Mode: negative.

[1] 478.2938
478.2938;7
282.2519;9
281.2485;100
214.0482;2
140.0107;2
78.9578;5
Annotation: LPE 18:1, C23H46NO7P, [M-H]-; lysophosphatidylethanolamine by its class-specific fragments. Collision energy 27.5.
Annotated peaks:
281.2485 C18H33O2-
478.2938 precursor

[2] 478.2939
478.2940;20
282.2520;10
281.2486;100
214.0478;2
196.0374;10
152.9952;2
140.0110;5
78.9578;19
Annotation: Level 3: LPE 18:1 | C23H46NO7P | [M-H]-. Collision energy 27.5.
Annotated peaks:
140.0110 C2H7NO4P-
196.0374 C5H11NO5P-
281.2486 C18H33O2-
478.2940 precursor

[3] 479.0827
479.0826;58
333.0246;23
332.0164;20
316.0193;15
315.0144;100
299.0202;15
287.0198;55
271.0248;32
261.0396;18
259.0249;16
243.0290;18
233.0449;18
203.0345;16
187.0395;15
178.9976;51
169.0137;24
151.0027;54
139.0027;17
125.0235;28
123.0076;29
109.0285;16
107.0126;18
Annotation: C21H19O13-; most likely C21H20O13 as [M-H]-. No structure assigned. Collision energy 27.5.
Annotated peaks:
125.0235 C6H5O3-
169.0137 C7H5O5-
187.0395 C11H7O3-
203.0345 C11H7O4-
233.0449 C12H9O5-
259.0249 C13H7O6-
333.0246 C15H9O9-
479.0826 precursor

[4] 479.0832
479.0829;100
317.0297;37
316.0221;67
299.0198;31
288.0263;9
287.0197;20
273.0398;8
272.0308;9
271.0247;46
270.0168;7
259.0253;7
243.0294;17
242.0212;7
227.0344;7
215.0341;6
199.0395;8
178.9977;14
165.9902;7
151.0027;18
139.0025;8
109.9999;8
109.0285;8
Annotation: C21H20O13, [M-H]-: Myricetin-3-O-galactoside or an isomer (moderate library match). O=c1c(OC2OC(CO)C(O)C(O)C2O)c(-c2cc(O)c(O)c(O)c2)oc2cc(O)cc(O)c12. Compound class: Phenylpropanoids and polyketides / Flavonoids. Collision energy 27.5.
Annotated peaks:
199.0395 C12H7O3-
215.0341 C12H7O4-
227.0344 C13H7O4-
243.0294 C13H7O5-
259.0253 C13H7O6-
316.0221 C15H8O8-•
317.0297 C15H9O8-
479.0829 precursor

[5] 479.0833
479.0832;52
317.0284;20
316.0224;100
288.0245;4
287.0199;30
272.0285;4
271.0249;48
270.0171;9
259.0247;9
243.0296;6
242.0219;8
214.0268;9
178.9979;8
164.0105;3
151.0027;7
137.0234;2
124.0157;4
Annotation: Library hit: Myricetin-3-O-galactoside; C21H20O13; [M-H]-; c1c(O)cc2oc(-c3cc(O)c(O)c(O)c3)c(OC3OC(CO)C(O)C(O)C3O)c(=O)c2c1O. Isomers are not excluded. Compound class: Phenylpropanoids and polyketides > Flavonoids. Collision energy 27.5.
Annotated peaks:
243.0296 C13H7O5-
259.0247 C13H7O6-
316.0224 C15H8O8-•
479.0832 precursor

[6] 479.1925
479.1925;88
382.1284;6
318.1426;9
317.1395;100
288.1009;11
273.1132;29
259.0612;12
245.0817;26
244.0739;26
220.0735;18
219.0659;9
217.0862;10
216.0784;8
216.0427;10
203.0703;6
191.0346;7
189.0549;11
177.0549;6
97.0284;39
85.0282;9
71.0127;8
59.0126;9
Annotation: C24H31O10-; most likely C24H32O10 as [M-H]-. No structure assigned. Collision energy 27.5.
Annotated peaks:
177.0549 C10H9O3-
189.0549 C11H9O3-
191.0346 C10H7O4-
217.0862 C13H13O3-
219.0659 C12H11O4-
220.0735 C12H12O4-•
244.0739 C14H12O4-•
245.0817 C14H13O4-
259.0612 C14H11O5-
273.1132 C16H17O4-
288.1009 C16H16O5-•
317.1395 C18H21O5-
479.1925 precursor

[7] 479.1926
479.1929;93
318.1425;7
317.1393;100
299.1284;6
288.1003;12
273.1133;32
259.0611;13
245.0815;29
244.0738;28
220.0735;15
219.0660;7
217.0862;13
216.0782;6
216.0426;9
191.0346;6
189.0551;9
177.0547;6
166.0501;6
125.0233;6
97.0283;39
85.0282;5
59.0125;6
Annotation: C24H31O10-; most likely C24H32O10 as [M-H]-. No structure assigned. Collision energy 27.5.
Annotated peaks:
189.0551 C11H9O3-
191.0346 C10H7O4-
217.0862 C13H13O3-
219.0660 C12H11O4-
220.0735 C12H12O4-•
244.0738 C14H12O4-•
245.0815 C14H13O4-
259.0611 C14H11O5-
273.1133 C16H17O4-
288.1003 C16H16O5-•
299.1284 C18H19O4-
317.1393 C18H21O5-
479.1929 precursor

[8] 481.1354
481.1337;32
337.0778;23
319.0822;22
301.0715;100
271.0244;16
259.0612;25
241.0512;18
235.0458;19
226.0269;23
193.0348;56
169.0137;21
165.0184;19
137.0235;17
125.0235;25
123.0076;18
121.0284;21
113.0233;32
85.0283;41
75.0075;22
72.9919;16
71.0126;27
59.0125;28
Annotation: Composition C22H25O12-; not identified further. Collision energy 27.5.
Annotated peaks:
125.0235 C6H5O3-
137.0235 C7H5O3-
169.0137 C7H5O5-
193.0348 C6H9O7-
235.0458 C8H11O8-
241.0512 C14H9O4-
259.0612 C14H11O5-
301.0715 C16H13O6-
319.0822 C16H15O7-
337.0778 C12H17O11-
481.1337 precursor

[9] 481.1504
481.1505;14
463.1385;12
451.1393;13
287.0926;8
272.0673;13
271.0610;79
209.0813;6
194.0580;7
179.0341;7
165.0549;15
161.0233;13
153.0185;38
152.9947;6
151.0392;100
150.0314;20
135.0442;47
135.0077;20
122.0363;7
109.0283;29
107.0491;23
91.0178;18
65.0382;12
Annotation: Best formula C20H19FN10O4 as [M-H]-; not identified further. Collision energy 27.5.
Annotated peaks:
91.0178 C4HN3-•
107.0491 C5H5N3-•
109.0283 C4H3N3O-•
287.0926 C10H8FN10-
451.1393 C19H16FN10O3- loss of CH2O
463.1385 C20H16FN10O3- loss of H2O
481.1505 precursor

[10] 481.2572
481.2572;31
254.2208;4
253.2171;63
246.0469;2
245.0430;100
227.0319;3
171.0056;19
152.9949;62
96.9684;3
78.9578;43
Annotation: Level 3: LPG 16:1 | C22H43O9P | [M-H]-. Double-bond position and branching are not determined. Collision energy 27.5.
Annotated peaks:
152.9949 C3H6O5P-
171.0056 C3H8O6P-
245.0430 C6H14O8P-
253.2171 C16H29O2-
481.2572 precursor

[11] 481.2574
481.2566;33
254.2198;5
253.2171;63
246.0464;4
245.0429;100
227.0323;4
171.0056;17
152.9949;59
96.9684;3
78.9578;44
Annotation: LPG 16:1, C22H43O9P, [M-H]-; lysophosphatidylglycerol by its class-specific fragments. Collision energy 27.5.
Annotated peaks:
152.9949 C3H6O5P-
171.0056 C3H8O6P-
245.0429 C6H14O8P-
253.2171 C16H29O2-
481.2566 precursor

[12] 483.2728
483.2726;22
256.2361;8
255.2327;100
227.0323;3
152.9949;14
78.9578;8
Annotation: Lipid: LPG 16:0 (C22H45O9P, [M-H]-). The spectrum gives chain length, not branching or attachment site. Collision energy 27.5.
Annotated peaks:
255.2327 C16H31O2-
483.2726 precursor

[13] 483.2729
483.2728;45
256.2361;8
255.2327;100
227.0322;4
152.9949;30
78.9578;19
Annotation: Lipid: LPG 16:0 (C22H45O9P, [M-H]-). Collision energy 27.5.
Annotated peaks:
152.9949 C3H6O5P-
227.0322 C6H12O7P-
255.2327 C16H31O2-
483.2728 precursor

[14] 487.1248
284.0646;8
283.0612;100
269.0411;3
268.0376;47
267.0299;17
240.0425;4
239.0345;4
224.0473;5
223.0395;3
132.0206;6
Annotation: C24H23O11-; most likely C24H24O11 as [M-H]-. No structure assigned. Likely class: Isoflavonoids. Collision energy 27.5.
Annotated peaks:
268.0376 C15H8O5-•
283.0612 C16H11O5-
Ranked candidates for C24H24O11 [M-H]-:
COc1ccc(-c2coc3cc(OC4OC(CO)C(O)C(O)C4OC(C)=O)cc(O)c3c2=O)cc1 (in silico), p=0.11
COc1ccc(-c2coc3cc(OC4OC(COC(C)=O)C(O)C(O)C4O)cc(O)c3c2=O)cc1 (in silico), p=0.04
something else, p=0.85

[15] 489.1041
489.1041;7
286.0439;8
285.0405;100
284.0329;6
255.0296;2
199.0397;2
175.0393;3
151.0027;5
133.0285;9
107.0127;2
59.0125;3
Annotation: C23H21O12-; most likely C23H22O12 as [M-H]-. No structure assigned. Likely class: Flavonoids. Collision energy 27.5.
Annotated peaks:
285.0405 C15H9O6-
489.1041 precursor

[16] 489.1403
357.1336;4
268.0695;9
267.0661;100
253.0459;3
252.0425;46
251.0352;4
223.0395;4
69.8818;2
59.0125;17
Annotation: Composition C24H25O11-; not identified further. Collision energy 27.5.
Annotated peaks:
252.0425 C15H8O4-•
267.0661 C16H11O4-
Ranked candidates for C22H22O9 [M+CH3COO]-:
Ononin, COc1ccc(-c2coc3cc(OC4OC(CO)C(O)C(O)C4O)ccc3c2=O)cc1, p=0.22
something else, p=0.78

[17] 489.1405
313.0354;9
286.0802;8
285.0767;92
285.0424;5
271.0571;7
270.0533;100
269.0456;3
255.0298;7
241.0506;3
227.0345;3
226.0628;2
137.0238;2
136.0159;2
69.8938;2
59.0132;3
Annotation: C24H25O11-; most likely C24H26O11 as [M-H]-. No structure assigned. Likely class: Isoflavonoids. Collision energy 27.5.
Annotated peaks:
270.0533 C15H10O5-•
285.0767 C16H13O5-
313.0354 C16H9O7-

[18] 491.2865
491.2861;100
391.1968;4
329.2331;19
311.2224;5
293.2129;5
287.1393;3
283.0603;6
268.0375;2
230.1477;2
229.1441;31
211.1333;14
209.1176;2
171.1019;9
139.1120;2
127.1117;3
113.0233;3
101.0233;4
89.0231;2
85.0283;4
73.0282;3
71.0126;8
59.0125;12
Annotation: C24H43O10-; most likely C24H44O10 as [M-H]-. No structure assigned. Likely class: Fatty Acyls. Collision energy 27.5.
Annotated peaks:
139.1120 C9H15O-
171.1019 C9H15O3-
209.1176 C12H17O3-
211.1333 C12H19O3-
229.1441 C12H21O4-
293.2129 C18H29O3-
311.2224 C18H31O4-
329.2331 C18H33O5-
391.1968 C18H31O9-
491.2861 precursor
Ranked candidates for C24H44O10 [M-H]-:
CCCCCC(O)C(C=CC(O)CCCCCCCC(=O)O)OC1OC(CO)C(O)C(O)C1O (in silico), p=0.11
something else, p=0.89

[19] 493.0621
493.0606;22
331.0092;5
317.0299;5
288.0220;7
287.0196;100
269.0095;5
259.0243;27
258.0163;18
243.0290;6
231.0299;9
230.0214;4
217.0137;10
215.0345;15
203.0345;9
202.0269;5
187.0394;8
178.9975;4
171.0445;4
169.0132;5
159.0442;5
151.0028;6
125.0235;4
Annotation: C21H17O14-; most likely C21H18O14 as [M-H]-. No structure assigned. Collision energy 27.5.
Annotated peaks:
187.0394 C11H7O3-
203.0345 C11H7O4-
215.0345 C12H7O4-
231.0299 C12H7O5-
259.0243 C13H7O6-
317.0299 C15H9O8-
493.0606 precursor

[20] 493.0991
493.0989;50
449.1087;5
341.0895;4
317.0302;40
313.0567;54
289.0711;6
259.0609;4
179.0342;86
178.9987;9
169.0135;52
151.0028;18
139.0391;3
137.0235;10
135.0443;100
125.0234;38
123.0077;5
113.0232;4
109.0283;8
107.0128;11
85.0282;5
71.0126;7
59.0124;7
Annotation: Composition C22H21O13-; not identified further. Collision energy 27.5.
Annotated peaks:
135.0443 C8H7O2-
137.0235 C7H5O3-
169.0135 C7H5O5-
179.0342 C9H7O4-
289.0711 C15H13O6-
313.0567 C13H13O9-
317.0302 C15H9O8-
449.1087 C21H21O11- loss of CO2
493.0989 precursor

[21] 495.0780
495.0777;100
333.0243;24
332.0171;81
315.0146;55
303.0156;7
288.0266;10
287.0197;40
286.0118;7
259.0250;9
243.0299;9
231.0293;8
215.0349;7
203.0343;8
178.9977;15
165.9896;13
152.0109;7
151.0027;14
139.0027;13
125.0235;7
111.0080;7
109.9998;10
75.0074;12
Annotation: Composition C21H19O14-; not identified further. Likely class: Flavonoids. Collision energy 27.5.
Annotated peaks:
111.0080 C5H3O3-
203.0343 C11H7O4-
215.0349 C12H7O4-
231.0293 C12H7O5-
243.0299 C13H7O5-
259.0250 C13H7O6-
332.0171 C15H8O9-•
495.0777 precursor

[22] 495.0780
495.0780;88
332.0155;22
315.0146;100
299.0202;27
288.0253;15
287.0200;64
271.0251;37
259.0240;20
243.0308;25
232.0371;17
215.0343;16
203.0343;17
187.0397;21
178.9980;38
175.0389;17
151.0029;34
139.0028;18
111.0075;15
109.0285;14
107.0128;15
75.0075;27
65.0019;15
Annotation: Composition C21H19O14-; not identified further. Collision energy 27.5.
Annotated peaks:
187.0397 C11H7O3-
203.0343 C11H7O4-
215.0343 C12H7O4-
232.0371 C12H8O5-•
243.0308 C13H7O5-
259.0240 C13H7O6-
495.0780 precursor

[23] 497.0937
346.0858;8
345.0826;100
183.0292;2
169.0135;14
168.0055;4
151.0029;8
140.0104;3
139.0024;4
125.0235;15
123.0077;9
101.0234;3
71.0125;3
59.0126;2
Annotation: C21H21O14-; most likely C21H22O14 as [M-H]-. No structure assigned. Collision energy 27.5.
Annotated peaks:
125.0235 C6H5O3-
169.0135 C7H5O5-
345.0826 C14H17O10-
Ranked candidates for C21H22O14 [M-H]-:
COC1OC(CO)C(O)C(OC(=O)c2cc(O)c(O)c(O)c2)C1OC(=O)c1cc(O)c(O)c(O)c1, p=0.21
Methyl 4,6-di-O-galloyl-glucopyranoside, COC1OC(COC(=O)c2cc(O)c(O)c(O)c2)C(OC(=O)c2cc(O)c(O)c(O)c2)C(O)C1O, p=0.13
COC1OC(COC(=O)c2cc(O)c(OC(=O)c3cc(O)c(O)c(O)c3)c(O)c2)C(O)C(O)C1O, p=0.06
COC1OC(COC(=O)c2cc(O)c(O)c(OC(=O)c3cc(O)c(O)c(O)c3)c2)C(O)C(O)C1O, p=0.05
something else, p=0.55

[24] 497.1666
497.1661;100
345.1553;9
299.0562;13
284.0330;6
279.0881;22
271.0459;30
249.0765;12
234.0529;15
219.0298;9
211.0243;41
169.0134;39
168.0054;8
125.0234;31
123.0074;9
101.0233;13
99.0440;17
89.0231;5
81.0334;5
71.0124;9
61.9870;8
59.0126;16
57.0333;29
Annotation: Composition C23H29O12-; not identified further. Collision energy 27.5.
Annotated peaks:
169.0134 C7H5O5-
211.0243 C9H7O6-
219.0298 C11H7O5-
234.0529 C12H10O5-•
249.0765 C13H13O5-
271.0459 C11H11O8-
279.0881 C14H15O6-
345.1553 C16H25O8-
497.1661 precursor

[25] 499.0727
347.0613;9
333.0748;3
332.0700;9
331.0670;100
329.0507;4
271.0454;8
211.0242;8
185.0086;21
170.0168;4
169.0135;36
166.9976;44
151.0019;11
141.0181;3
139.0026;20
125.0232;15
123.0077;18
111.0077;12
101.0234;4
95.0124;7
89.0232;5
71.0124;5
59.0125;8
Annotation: Composition C20H19O15-; not identified further. Collision energy 27.5.
Annotated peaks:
169.0135 C7H5O5-
185.0086 C7H5O6-
211.0242 C9H7O6-
271.0454 C11H11O8-
331.0670 C13H15O10-
347.0613 C13H15O11-

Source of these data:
Study organism: Indigofera bungeana
Instrument: Q Exactive
Title: Reference metabolome of Indigofera bungeana, several tissues, redundant spectra removed
